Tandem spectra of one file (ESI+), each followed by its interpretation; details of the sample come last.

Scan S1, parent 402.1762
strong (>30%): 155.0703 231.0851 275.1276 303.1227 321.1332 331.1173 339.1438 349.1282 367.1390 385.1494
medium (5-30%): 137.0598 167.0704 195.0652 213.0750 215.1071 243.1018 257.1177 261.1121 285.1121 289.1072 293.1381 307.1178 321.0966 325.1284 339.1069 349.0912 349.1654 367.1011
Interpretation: Likely formula C18H24O9 ([M+NH4]+, ion C18H28NO9+). Confidence 1.00. Elutes at 4.3 min.
Peak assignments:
  m/z 137.0598 C8H9O2+
  m/z 155.0703 C8H11O3+
  m/z 167.0704 C9H11O3+
  m/z 195.0652 C10H11O4+
  m/z 213.0750 C10H13O5+
  m/z 215.1071 C14H15O2+
  m/z 243.1018 C15H15O3+
  m/z 257.1177 C16H17O3+
  m/z 261.1121 C15H17O4+
  m/z 275.1276 C16H19O4+
  m/z 285.1121 C17H17O4+
  m/z 289.1072 C16H17O5+
  m/z 293.1381 C16H21O5+
  m/z 303.1227 C17H19O5+
  m/z 307.1178 C16H19O6+
  m/z 321.0966 C16H17O7+
  m/z 321.1332 C17H21O6+
  m/z 325.1284 C16H21O7+
  m/z 331.1173 C18H19O6+
  m/z 339.1069 C16H19O8+
  m/z 339.1438 C17H23O7+
  m/z 349.1282 C18H21O7+
  m/z 367.1390 C18H23O8+
  m/z 385.1494 C18H25O9+

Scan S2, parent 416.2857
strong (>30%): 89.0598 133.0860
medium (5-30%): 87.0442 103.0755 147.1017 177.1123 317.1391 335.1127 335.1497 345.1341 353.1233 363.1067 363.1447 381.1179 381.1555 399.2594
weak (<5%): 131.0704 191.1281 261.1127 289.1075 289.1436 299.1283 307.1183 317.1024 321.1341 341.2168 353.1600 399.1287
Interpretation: Likely formula C18H38O9 ([M+NH4]+, ion C18H42NO9+). Likely class: Organooxygen compounds. Confidence 0.99. Elutes at 4.3 min.
Peak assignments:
  m/z 87.0442 C4H7O2+
  m/z 89.0598 C4H9O2+
  m/z 103.0755 C5H11O2+
  m/z 133.0860 C6H13O3+
  m/z 147.1017 C7H15O3+
  m/z 177.1123 C8H17O4+
  m/z 191.1281 C9H19O4+
  m/z 341.2168 C15H33O8+
  m/z 399.2594 C18H39O9+

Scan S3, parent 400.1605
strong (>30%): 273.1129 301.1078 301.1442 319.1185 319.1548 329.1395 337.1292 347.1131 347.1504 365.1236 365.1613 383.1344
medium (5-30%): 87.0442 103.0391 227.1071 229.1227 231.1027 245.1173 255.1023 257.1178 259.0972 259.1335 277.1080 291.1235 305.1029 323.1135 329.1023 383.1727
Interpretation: Likely formula C18H22O9 ([M+NH4]+, ion C18H26NO9+). Confidence 0.98. Elutes at 4.3 min.
Peak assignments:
  m/z 87.0442 C4H7O2+
  m/z 103.0391 C4H7O3+
  m/z 227.1071 C15H15O2+
  m/z 229.1227 C15H17O2+
  m/z 231.1027 C14H15O3+
  m/z 245.1173 C15H17O3+
  m/z 255.1023 C16H15O3+
  m/z 257.1178 C16H17O3+
  m/z 259.0972 C15H15O4+
  m/z 259.1335 C16H19O3+
  m/z 273.1129 C16H17O4+
  m/z 277.1080 C15H17O5+
  m/z 291.1235 C16H19O5+
  m/z 301.1078 C17H17O5+
  m/z 305.1029 C16H17O6+
  m/z 319.1185 C17H19O6+
  m/z 323.1135 C16H19O7+
  m/z 329.1023 C18H17O6+
  m/z 337.1292 C17H21O7+
  m/z 347.1131 C18H19O7+
  m/z 365.1236 C18H21O8+
  m/z 383.1344 C18H23O9+

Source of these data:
Source given for the study: Ocean Environmental Samples
Mass spectrometer: Q Exactive
Method: Q Exactive LC-MS
Project: 220420 PlumesBlooms EnvMetabOrbi
